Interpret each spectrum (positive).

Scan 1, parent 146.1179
strong (>30%): 100.1125 [C6H14N+ loss of CH2O2] 146.1176 [precursor]
medium (5-30%): 78.9970 95.0175 127.0392 130.0108
weak (<5%): 77.0044 84.0080 84.9597 85.0301 96.9954 100.0256 115.0328 116.8807 129.0515 135.0494 144.0497
Interpretation: The ion is C7H16NO2+. RT 83 s.

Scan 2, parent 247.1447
strong (>30%): 146.0601 [C9H8NO+] 188.0712 [C11H10NO2+ loss of C3H9N] 247.1454 [precursor]
medium (5-30%): 118.0656 [C8H8N+] 144.0811 [C10H10N+] 170.0597 [C11H8NO+ loss of C3H11NO] 189.0757
weak (<5%): 115.0534 142.0648 143.0726 147.0617
Interpretation: The ion is C14H19N2O2+. Class: Carboxylic acids and derivatives. RT 97 s.

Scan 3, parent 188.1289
strong (>30%): 170.1185 [C9H16NO2+ loss of H2O]
medium (5-30%): 125.0971 [C8H13O+ loss of CH5NO2] 142.1231 [C8H16NO+ loss of CH2O2] 152.1073 [C9H14NO+ loss of 2 H2O] 153.0909 [C9H13O2+ loss of H2O + NH3] 171.1217
weak (<5%): 81.0689 83.0851 [C6H11+] 86.0588 93.0687 97.1012 [C7H13+ loss of C2H5NO3] 107.0856 [C8H11+ loss of CH7NO3] 124.1122 [C8H14N+ loss of CH2O2 + H2O] 135.0829 154.0901 170.0890 188.1296 [precursor]
Interpretation: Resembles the [M+H]+ spectrum of Azelaic acid (O=C(O)CCCCCCCC(=O)O, m/z 189.1121); the precursor differs by +HN -O. (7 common, 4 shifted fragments) That gives C9H17NO3 ([M+H]+). The scaffold is a hypothesis. RT 128 s.

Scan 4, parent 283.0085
strong (>30%): 223.9708 [C9H7BrNO+ loss of C2H5NO] 225.9692 265.9818 [C11H9BrNO2+ loss of NH3] 267.9796
medium (5-30%): 117.0574 [C8H7N+•] 130.0678 131.0722 143.0742 [C10H9N+•] 158.0844 187.0629 224.9669 [C8H6BrN2O+ loss of C3H6O] 236.9970 266.9855 283.0063 [precursor]
weak (<5%): 141.0551 145.0493 159.0877 169.0479 195.9664 209.9943 211.9890 268.9814
Interpretation: Ion C11H12BrN2O2+, likely [M+H]+ of C11H11BrN2O2; structure open. Class: Indoles and derivatives. RT 135 s.
Ranked candidates for C11H11BrN2O2 [M+H]+: 0.11 5-Bromo-tryptophan, NC(Cc1c[nH]c2ccc(Br)cc12)C(=O)O | 0.11 2-amino-3-(6-bromo-1H-indol-3-yl)propanoic acid, NC(Cc1c[nH]c2cc(Br)ccc12)C(=O)O | 0.78 none of these

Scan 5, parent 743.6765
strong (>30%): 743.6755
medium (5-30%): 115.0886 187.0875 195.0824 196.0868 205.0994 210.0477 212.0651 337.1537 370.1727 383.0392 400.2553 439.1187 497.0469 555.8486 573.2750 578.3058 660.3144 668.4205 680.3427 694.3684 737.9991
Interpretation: Not annotated. RT 159 s.

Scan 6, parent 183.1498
strong (>30%): 156.1390 [C9H18NO+ loss of HCN] 183.1499 [precursor]
medium (5-30%): 141.9595 157.1437 159.9710
weak (<5%): 85.0651 90.9410 97.9692 102.0921 113.9630 115.9798 125.9866 126.0898 142.9611 143.0023 151.0788 158.9941 160.9676 161.0154 172.0832 177.9840 180.0732
Interpretation: Ion C10H19N2O+, likely [M+H]+ of C10H18N2O; structure open. RT 187 s.

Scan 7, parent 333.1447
strong (>30%): 255.1133 [C15H15N2O2+ loss of C2H6O3] 301.1200 [C16H17N2O4+ loss of CH4O]
medium (5-30%): 212.0958 227.1201 241.0944 256.1141 283.1088 [C16H15N2O3+ loss of CH6O2] 284.1118 302.1212 331.2094
weak (<5%): 158.0991 199.0867 [C12H11N2O+] 199.1233 [C13H15N2+] 210.0902 211.0869 [C13H11N2O+] 213.1024 227.0808 [C13H11N2O2+] 229.1309 240.0880 253.0941 257.1284 333.1411
Interpretation: Ion C17H21N2O5+, likely [M+H]+ of C17H20N2O5; structure open. RT 195 s.

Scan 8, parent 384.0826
strong (>30%): 138.0550 [C7H8NO2+] 153.0792 200.0378 [C8H10NO3S+]
medium (5-30%): 136.0393 [C7H6NO2+] 154.0848 168.0656 201.0446 384.0855 [precursor]
weak (<5%): 96.0445 107.0684 123.0493 170.0805 185.0491 202.0994 251.0694 251.1717 274.0566 302.1168 303.1954 323.1800 336.0824 377.2002
Interpretation: Formula C16H15F2N3O4S, ion [M+H]+. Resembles Pantoprazole (c1(OC)c(OC)ccnc1CS(=O)c1nc2cc(OC(F)F)ccc2[nH]1) but not peak for peak; possibly an isomer. (Organoheterocyclic compounds > Benzimidazoles). RT 195 s.

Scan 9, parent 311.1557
strong (>30%): 311.1567 [precursor]
medium (5-30%): 109.0441 [C7H6F+ fluorobenzyl] 234.0727 [C16H9FN+ loss of C3H11NO] 247.0792 [C17H10FN+•] 262.1045 [C18H13FN+ loss of CH7NO]
weak (<5%): 85.0283 116.0494 [C8H6N+] 130.0660 133.0434 166.0666 [C9H9FNO+] 221.0652 [C15H8FN+•] 222.0688 227.0737 238.0665 [C15H9FNO+ loss of C4H11N] 240.0805 242.1014 246.0763 250.1017 251.1302 263.1059 280.1165 293.1475
Interpretation: [M+H]+ of C19H19FN2O: N-desmethyl-citalopram, CNCCCC1(c2ccc(F)cc2)OCc2cc(C#N)ccc21. Class: Benzene and substituted derivatives. RT 220 s.
Ranked candidates for C19H19FN2O [M+H]+: 0.91 N-desmethyl-citalopram, CNCCCC1(c2ccc(F)cc2)OCc2cc(C#N)ccc21 | 0.09 none of these

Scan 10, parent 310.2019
strong (>30%): 310.2021 [precursor]
medium (5-30%): 85.0284 [C4H5O2+] 109.0456 262.1013
weak (<5%): 79.0520 80.9491 93.0686 107.0481 116.0485 121.1009 [C9H13+] 144.0993 149.0933 221.0750 234.0734 236.0888 238.0686 239.2007 247.0758 251.1294 [C14H19O4+ loss of C3H9N] 263.1034 283.1761 293.1512
Interpretation: The ion is C17H28NO4+. Class: Fatty Acyls. RT 221 s.

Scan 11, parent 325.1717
strong (>30%): 325.1719 [precursor]
medium (5-30%): 109.0452 [C7H6F+ fluorobenzyl] 234.0720 247.0801 [C17H10FN+•] 262.1042 [C18H13FN+ loss of C2H9NO]
weak (<5%): 110.0495 116.0492 [C8H6N+] 166.0663 202.0763 221.0655 227.0724 235.0773 236.0925 238.0677 [C15H9FNO+ loss of C5H13N] 240.0821 242.0972 [C15H13FNO+ loss of C5H9N] 246.0747 250.1030 [C17H13FN+ loss of C3H9NO] 263.1071 264.1084 280.1144 [C18H15FNO+ loss of C2H7N] 307.1602 [C20H20FN2+ loss of H2O]
Interpretation: [M+H]+, C20H21FN2O, c1cc2c(cc1C#N)COC2(CCCN(C)C)c1ccc(F)cc1, Citalopram [level 2]. Belongs to Benzene and substituted derivatives. RT 224 s.

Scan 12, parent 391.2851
strong (>30%): 355.2632 [C24H35O2+ loss of 2 H2O] 373.2726 [C24H37O3+ loss of H2O] 391.2824 [precursor]
medium (5-30%): 133.1011 [C10H13+] 145.1020 [C11H13+] 159.1172 [C12H15+] 161.1299 167.1089 182.1114 199.1533 231.1727 261.1815 301.2166 [C20H29O2+ loss of C4H10O2] 337.2492 356.2684 374.2796 389.2538
weak (<5%): 119.0862 [C9H11+] 169.0106 200.1542 227.1776 240.1849
Interpretation: The ion is C24H39O4+. Class: Steroids and steroid derivatives. RT 226 s.

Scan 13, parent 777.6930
strong (>30%): 731.6879 [C46H92NaO4+ loss of CH2O2] 777.6942 [precursor]
medium (5-30%): 259.9562 309.9468 322.9564 323.9640 349.9708 350.9763 351.9643 379.9541 450.8709 604.7812 633.7653 732.6948 760.6637
weak (<5%): 196.0757 197.0580 216.9522 223.0646 324.9655 718.6399 733.6906
Interpretation: The ion is C47H94NaO6+. Class: Carboxylic acids and derivatives. RT 278 s.

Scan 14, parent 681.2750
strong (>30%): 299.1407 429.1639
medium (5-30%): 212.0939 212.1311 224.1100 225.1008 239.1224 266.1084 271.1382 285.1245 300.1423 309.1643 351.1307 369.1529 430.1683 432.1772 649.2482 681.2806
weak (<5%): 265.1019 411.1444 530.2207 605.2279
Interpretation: Unknown. RT 299 s.

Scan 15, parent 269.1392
strong (>30%): 209.1183 [C12H17O3+ loss of C2H4O2] 251.1285 [C14H19O4+ loss of H2O]
medium (5-30%): 153.0550 [C8H9O3+] 210.1208
weak (<5%): 135.0426 139.0376 211.1233 223.1366 252.1294 269.1423
Interpretation: The ion is C14H21O5+. RT 342 s.

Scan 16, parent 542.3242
strong (>30%): 184.0726 [C9H12O4+•] 540.3663
medium (5-30%): 125.0881 149.8614 166.0614 185.0771 219.0130 247.1528 276.1663 295.1062 300.9871 317.2189 325.0696 349.1143 367.2851 [C22H39O4+] 368.1596 394.7266 482.8743 498.4918 521.3138 524.3142 [C28H47NO6P+ loss of H2O] 540.1089
Interpretation: The ion is C28H49NO7P+. Class: Glycerophospholipids. RT 349 s.

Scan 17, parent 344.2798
strong (>30%): 85.0283 [C4H5O2+] 344.2795 [precursor]
medium (5-30%): 285.2093
weak (<5%): 80.9462 86.0304 97.0649 [C6H9O+] 109.1059 143.0786 149.0582 165.0144 183.1761 189.1277 [C13H17O+] 202.0583 219.1983 226.0207 250.9960 262.0388 283.1581 287.2176 301.1327 325.1764 325.2479
Interpretation: The ion is C19H38NO4+. Class: Fatty Acyls. RT 350 s.

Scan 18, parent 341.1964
strong (>30%): 85.0285 [C4H5O2+] 107.0496 [C7H7O+] 149.0612 163.1131 [C11H15O+] 267.1240 [C14H19O5+ loss of C4H10O] 285.1350 [C14H21O6+ loss of C4H8]
medium (5-30%): 83.0496 [C5H7O+] 101.0590 [C5H9O2+] 108.0538 119.0671 144.1073 147.0813 [C10H11O+] 164.1161 183.1746 [C12H23O+] 185.0996 268.1273 285.2068 [C16H29O4+ loss of C2O2] 323.1870 [C18H27O5+ loss of H2O] 324.2007 341.1942 [precursor]
weak (<5%): 115.0603 159.0897
Interpretation: Ion C18H29O6+, likely [M+H]+ of C18H28O6; structure open. Class: Benzene and substituted derivatives. RT 352 s.
Ranked candidates for C18H28O6 [M+H]+: 0.22 CC(C)(C)c1cc(CCC(=O)OCC(CO)(CO)CO)ccc1O (in silico) | 0.78 none of these

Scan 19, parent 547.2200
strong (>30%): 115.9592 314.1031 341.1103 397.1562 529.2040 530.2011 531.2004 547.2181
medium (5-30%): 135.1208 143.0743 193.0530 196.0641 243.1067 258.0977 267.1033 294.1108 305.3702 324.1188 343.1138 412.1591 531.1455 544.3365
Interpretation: No confident match or formula. RT 366 s.

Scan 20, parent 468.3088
strong (>30%): 184.0742 [C5H15NO4P+] 468.3099 [precursor]
medium (5-30%): 185.0772
weak (<5%): 86.0949 104.1071 124.9997 285.2433 450.2936
Interpretation: The ion is C22H47NO7P+. Class: Glycerophospholipids. RT 375 s.

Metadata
Source: Homo sapiens
Instrument: maXis 4G
Preparation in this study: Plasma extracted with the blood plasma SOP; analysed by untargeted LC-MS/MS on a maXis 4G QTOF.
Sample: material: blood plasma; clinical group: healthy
Study: Nobel twin study blood plasma
Tags: blood, serum, twins, NAFLD, Cirrhosis
Repository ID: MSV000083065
